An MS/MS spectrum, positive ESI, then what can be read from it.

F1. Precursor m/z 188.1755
188.1757 , 100 "precursor"
171.1492 , 96 "C9H19N2O+"
124.0757 , 17
114.0914 , 58 "C6H12NO+"
112.1121 , 21 "C7H14N+"
100.0757 , 32 "C5H10NO+"
87.0441 , 33
86.0601 , 17 "C4H8NO+"
84.0809 , 22 "C5H10N+"
72.0810 , 44 "C4H10N+"
Annotation?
Likely formula C9H21N3O ([M+H]+, ion C9H22N3O+). RT = 1.0 min.
Possible structures for C9H21N3O [M+H]+ (probability): N8-Acetylspermidine, CC(=O)NCCCCNCCCN, p=35%; N1-Acetylspermidine, CC(=O)NCCCNCCCCN, p=14%; N-(3-aminopropyl)-3-(propan-2-ylamino)propanamide, CC(C)NCCC(=O)NCCCN, p=6%; none of these, p=45%

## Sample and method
Species: Solanum lycopersicum
Instrument: Q Exactive
Study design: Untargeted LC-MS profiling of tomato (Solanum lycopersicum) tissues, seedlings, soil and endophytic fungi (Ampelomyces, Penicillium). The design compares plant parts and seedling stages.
Extract: methanol-water (1:1)
Material: Leaves
Method: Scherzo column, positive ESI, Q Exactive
Dataset: Tomato Endophyte Positive Mode
